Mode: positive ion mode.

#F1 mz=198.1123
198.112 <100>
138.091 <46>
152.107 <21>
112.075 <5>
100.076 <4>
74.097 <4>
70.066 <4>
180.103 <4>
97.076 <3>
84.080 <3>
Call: The ion is C10H16NO3+. Eluted at 0.7 min.
Fragment ions: 70.066 = C4H8N+; 74.097 = C4H12N+; 84.080 = C5H10N+; 100.076 = C5H10NO+ (loss of C5H6O2); 112.075 = C6H10NO+ (loss of C4H6O2); 138.091 = C8H12NO+ (loss of C2H4O2); 152.107 = C9H14NO+ (loss of CH2O2); 180.103 = C10H14NO2+ (loss of H2O); 198.112 = precursor

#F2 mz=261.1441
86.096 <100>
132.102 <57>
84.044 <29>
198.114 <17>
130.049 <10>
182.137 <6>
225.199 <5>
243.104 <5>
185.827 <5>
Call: Level 2: gamma-Glutamylleucine | C11H20N2O5 | [M+H]+ | C(C(C)C)C(N=C(O)CCC(N)C(=O)O)C(=O)O Isomers are not excluded. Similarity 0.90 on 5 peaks. Eluted at 0.9 min.
Fragment ions: 84.044 = C4H6NO+; 86.096 = C5H12N+; 130.049 = C5H8NO3+; 132.102 = C6H14NO2+

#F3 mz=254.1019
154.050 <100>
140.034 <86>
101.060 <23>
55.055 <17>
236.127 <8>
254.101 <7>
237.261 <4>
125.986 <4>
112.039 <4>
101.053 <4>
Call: The ion is C12H16NO5+. Class: Pyridines and derivatives. Eluted at 0.9 min.
Fragment ions: 55.055 = C4H7+; 101.060 = C5H9O2+; 140.034 = C6H6NO3+; 154.050 = C7H8NO3+; 254.101 = precursor

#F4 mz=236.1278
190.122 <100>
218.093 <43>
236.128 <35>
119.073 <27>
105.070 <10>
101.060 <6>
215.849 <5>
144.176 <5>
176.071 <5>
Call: Likely formula C13H17NO3 ([M+H]+, ion C13H18NO3+). Eluted at 0.9 min.
Candidates for C13H17NO3 [M+H]+, with the chance of each: CC(=O)C(C)NC(Cc1ccccc1)C(=O)O (in silico): 0.06; phenylacetylvaline, CC(C)C(NC(=O)Cc1ccccc1)C(=O)O: 0.04; 3-methyl-2-[(4-methylbenzoyl)amino]butanoic acid, Cc1ccc(C(=O)NC(C(=O)O)C(C)C)cc1: 0.03; other: 0.87
Fragment ions: 101.060 = C5H9O2+; 105.070 = C8H9+; 119.073 = C8H9N+•; 176.071 = C10H10NO2+ (loss of C3H8O); 190.122 = C12H16NO+ (loss of CH2O2); 218.093 = C13H14O3+•; 236.128 = precursor

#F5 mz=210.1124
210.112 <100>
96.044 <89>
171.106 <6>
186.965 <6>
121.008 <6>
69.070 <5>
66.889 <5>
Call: The ion is C11H16NO3+. Eluted at 1.2 min.
Candidates for C11H15NO3 [M+H]+, with the chance of each: 6-(4-oxo-1-pyridinyl)hexanoic acid, O=C(O)CCCCCn1ccc(=O)cc1: 0.43; 6-pyridin-3-yloxyhexanoic acid, O=C(O)CCCCCOc1cccnc1: 0.09; other: 0.48
Fragment ions: 69.070 = C5H9+; 96.044 = C5H6NO+; 210.112 = precursor

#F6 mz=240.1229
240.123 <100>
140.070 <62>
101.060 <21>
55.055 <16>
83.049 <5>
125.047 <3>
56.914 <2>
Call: The ion is C12H18NO4+. Eluted at 1.2 min.
Fragment ions: 55.055 = C4H7+; 83.049 = C5H7O+; 101.060 = C5H9O2+; 140.070 = C7H10NO2+; 240.123 = precursor

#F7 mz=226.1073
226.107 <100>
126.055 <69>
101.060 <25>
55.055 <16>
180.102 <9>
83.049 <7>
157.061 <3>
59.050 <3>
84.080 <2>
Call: Likely formula C11H15NO4 ([M+H]+, ion C11H16NO4+). Eluted at 1.2 min.
Candidates for C11H15NO4 [M+H]+, with the chance of each: 5-(3-hydroxy-2-methyl-4-oxo-1-pyridinyl)pentanoic acid, Cc1c(O)c(=O)ccn1CCCCC(=O)O: 0.17; Cc1cc(O)cc(=O)n1CCCCC(=O)O (in silico): 0.06; other: 0.77
Fragment ions: 55.055 = C4H7+; 83.049 = C5H7O+; 101.060 = C5H9O2+; 126.055 = C6H8NO2+; 180.102 = C10H14NO2+ (loss of CH2O2); 226.107 = precursor

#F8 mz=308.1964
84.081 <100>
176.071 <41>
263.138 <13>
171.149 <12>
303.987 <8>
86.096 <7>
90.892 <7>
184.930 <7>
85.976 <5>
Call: The ion is C16H26N3O3+. Eluted at 2.1 min.
Fragment ions: 84.081 = C5H10N+; 86.096 = C5H12N+; 171.149 = C9H19N2O+; 176.071 = C10H10NO2+; 263.138 = C14H19N2O3+ (loss of C2H7N)

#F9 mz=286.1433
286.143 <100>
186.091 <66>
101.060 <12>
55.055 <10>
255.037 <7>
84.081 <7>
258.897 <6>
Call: The ion is C17H20NO3+. Eluted at 2.2 min.
Fragment ions: 55.055 = C4H7+; 84.081 = C5H10N+; 101.060 = C5H9O2+; 186.091 = C12H12NO+; 286.143 = precursor

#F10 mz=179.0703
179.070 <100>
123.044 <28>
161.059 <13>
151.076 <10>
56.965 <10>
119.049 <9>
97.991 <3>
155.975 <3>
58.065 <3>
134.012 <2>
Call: Likely formula C10H10O3 ([M+H]+, ion C10H11O3+). Eluted at 2.2 min.
Candidates for C10H10O3 [M+H]+, with the chance of each: 5,6-dihydroxy-2-methyl-2,3-dihydroinden-1-one, CC1Cc2cc(O)c(O)cc2C1=O: 0.17; 3-(3,4-dihydroxyphenyl)-2-methylprop-2-enal, CC(C=O)=Cc1ccc(O)c(O)c1: 0.04; 6,7-dihydroxy-3,4-dihydro-2H-naphthalen-1-one, O=C1CCCc2cc(O)c(O)cc21: 0.03; other: 0.76
Fragment ions: 119.049 = C8H7O+ (loss of C2H4O2); 123.044 = C7H7O2+ (loss of C3H4O); 151.076 = C9H11O2+ (loss of CO); 161.059 = C10H9O2+ (loss of H2O); 179.070 = precursor

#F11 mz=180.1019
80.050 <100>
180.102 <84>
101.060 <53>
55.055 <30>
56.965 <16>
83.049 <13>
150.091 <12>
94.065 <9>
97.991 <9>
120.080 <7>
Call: The ion is C10H14NO2+. Eluted at 2.3 min.
Candidates for C10H14NO2 [M]+, with the chance of each: carboxybutylpyridinium, O=C(O)CCCC[n+]1ccccc1: 0.29; other: 0.71
Fragment ions: 55.055 = C4H7+; 80.050 = C5H6N+; 83.049 = C5H7O+ (loss of C5H7NO); 94.065 = C6H8N+ (loss of C4H6O2); 101.060 = C5H9O2+ (loss of C5H5N); 120.080 = C8H10N+ (loss of C2H4O2); 150.091 = C9H12NO+ (loss of CH2O); 180.102 = precursor

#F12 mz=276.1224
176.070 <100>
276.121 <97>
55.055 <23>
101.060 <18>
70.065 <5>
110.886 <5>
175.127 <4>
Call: The ion is C15H18NO4+. Eluted at 2.4 min.
Fragment ions: 55.055 = C4H7+; 70.065 = C4H8N+; 101.060 = C5H9O2+; 176.070 = C10H10NO2+; 276.121 = precursor

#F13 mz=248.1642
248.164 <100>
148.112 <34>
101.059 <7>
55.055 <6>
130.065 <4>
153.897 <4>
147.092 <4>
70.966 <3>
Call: The ion is C15H22NO2+. Eluted at 2.4 min.
Fragment ions: 55.055 = C4H7+; 101.059 = C5H9O2+; 130.065 = C9H8N+; 148.112 = C10H14N+; 248.164 = precursor

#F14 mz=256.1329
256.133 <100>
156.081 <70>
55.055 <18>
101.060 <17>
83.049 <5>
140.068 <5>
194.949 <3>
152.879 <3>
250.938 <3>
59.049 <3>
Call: Likely formula C16H18NO2 ([M]+, ion C16H18NO2+). Eluted at 2.5 min.
Candidates for C16H18NO2 [M]+, with the chance of each: O=C(O)CCCC[n+]1ccc(-c2ccccc2)cc1 (in silico): 0.18; O=C(O)CCCC[n+]1cccc(-c2ccccc2)c1 (in silico): 0.03; other: 0.79
Fragment ions: 55.055 = C4H7+; 83.049 = C5H7O+; 101.060 = C5H9O2+; 156.081 = C11H10N+; 256.133 = precursor

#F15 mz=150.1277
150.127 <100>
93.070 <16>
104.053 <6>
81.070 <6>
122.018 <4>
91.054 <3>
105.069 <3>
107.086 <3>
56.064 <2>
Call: The ion is C10H16N+. Eluted at 2.6 min.
Fragment ions: 81.070 = C6H9+ (loss of C4H7N); 91.054 = C7H7+ (loss of C3H9N); 93.070 = C7H9+ (loss of C3H7N); 105.069 = C8H9+ (loss of C2H7N); 107.086 = C8H11+ (loss of C2H5N); 150.127 = precursor

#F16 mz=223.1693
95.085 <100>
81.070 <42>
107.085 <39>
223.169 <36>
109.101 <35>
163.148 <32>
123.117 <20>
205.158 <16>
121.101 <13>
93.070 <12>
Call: The ion is C14H23O2+. Eluted at 2.6 min.
Fragment ions: 81.070 = C6H9+; 93.070 = C7H9+; 95.085 = C7H11+; 107.085 = C8H11+; 109.101 = C8H13+; 121.101 = C9H13+; 123.117 = C9H15+; 163.148 = C12H19+ (loss of C2H4O2); 205.158 = C14H21O+ (loss of H2O); 223.169 = precursor

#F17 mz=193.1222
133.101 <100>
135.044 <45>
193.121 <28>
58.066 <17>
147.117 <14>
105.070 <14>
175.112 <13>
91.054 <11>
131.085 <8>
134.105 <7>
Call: The ion is C12H17O2+. Eluted at 2.6 min.
Fragment ions: 91.054 = C7H7+; 105.070 = C8H9+ (loss of C4H8O2); 131.085 = C10H11+ (loss of C2H6O2); 133.101 = C10H13+ (loss of C2H4O2); 135.044 = C8H7O2+ (loss of C4H10); 147.117 = C11H15+ (loss of CH2O2); 175.112 = C12H15O+ (loss of H2O); 193.121 = precursor

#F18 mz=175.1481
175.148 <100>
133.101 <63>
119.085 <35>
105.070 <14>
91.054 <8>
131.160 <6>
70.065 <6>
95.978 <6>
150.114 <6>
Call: The ion is C13H19+. Eluted at 2.6 min.
Candidates for C13H20O [M+H-H2O]+, with the chance of each: 2,5,5-trimethyl-1,3,6,7-tetrahydronaphthalen-2-ol, CC1(O)CC=C2C(=CCCC2(C)C)C1: 0.12; CC1=CC2=CC(O)CC(C)(C)C2CC1 (in silico): 0.03; other: 0.85
Fragment ions: 91.054 = C7H7+ (loss of C6H12); 105.070 = C8H9+ (loss of C5H10); 119.085 = C9H11+ (loss of C4H8); 133.101 = C10H13+ (loss of C3H6); 175.148 = precursor

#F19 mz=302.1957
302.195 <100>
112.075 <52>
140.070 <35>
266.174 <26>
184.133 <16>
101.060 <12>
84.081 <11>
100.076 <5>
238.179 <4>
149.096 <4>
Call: Likely formula C15H27NO5 ([M+H]+, ion C15H28NO5+). Eluted at 2.6 min.
Fragment ions: 84.081 = C5H10N+; 100.076 = C5H10NO+; 101.060 = C5H9O2+; 112.075 = C6H10NO+; 140.070 = C7H10NO2+; 149.096 = C10H13O+; 184.133 = C10H18NO2+; 238.179 = C14H24NO2+ (loss of CH2O2 + H2O); 266.174 = C15H24NO3+ (loss of 2 H2O); 302.195 = precursor

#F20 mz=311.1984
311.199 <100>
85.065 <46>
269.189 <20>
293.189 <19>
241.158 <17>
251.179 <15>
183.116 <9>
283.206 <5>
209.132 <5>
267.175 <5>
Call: The ion is C21H27O2+. Eluted at 2.7 min.
Candidates, with the chance of each: CC(=O)C1CC=C2C3=C(CCC21C)C1(C)CCC(=O)C=C1CC3 as [M+H]+: 0.26; CC(=O)C1CCC2C3C=CC4=CC(=O)CCC4(C)C3C(O)CC12C as [M+H-H2O]+: 0.09; 12ss-Hydroxy-pregna-4,6-dien-3,20-dion, CC(=O)C1CCC2C3C=CC4=CC(=O)CCC4(C)C3CC(O)C12C as [M+H-H2O]+: 0.08; other: 0.57
Fragment ions: 85.065 = C5H9O+; 183.116 = C14H15+; 209.132 = C16H17+; 241.158 = C17H21O+ (loss of C4H6O); 251.179 = C19H23+ (loss of C2H4O2); 267.175 = C19H23O+ (loss of C2H4O); 269.189 = C19H25O+ (loss of C2H2O); 283.206 = C20H27O+ (loss of CO); 293.189 = C21H25O+ (loss of H2O); 311.199 = precursor

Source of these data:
Organism or sample type: Rattus
Instrument: Q Exactive
Preparation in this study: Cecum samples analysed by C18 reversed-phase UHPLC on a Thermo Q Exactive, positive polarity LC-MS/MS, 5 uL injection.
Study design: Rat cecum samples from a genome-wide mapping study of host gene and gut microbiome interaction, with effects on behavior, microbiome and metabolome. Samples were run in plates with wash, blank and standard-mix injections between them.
Material: cecum
Method: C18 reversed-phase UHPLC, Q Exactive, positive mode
Project: SEED - Rat Cecum
Repository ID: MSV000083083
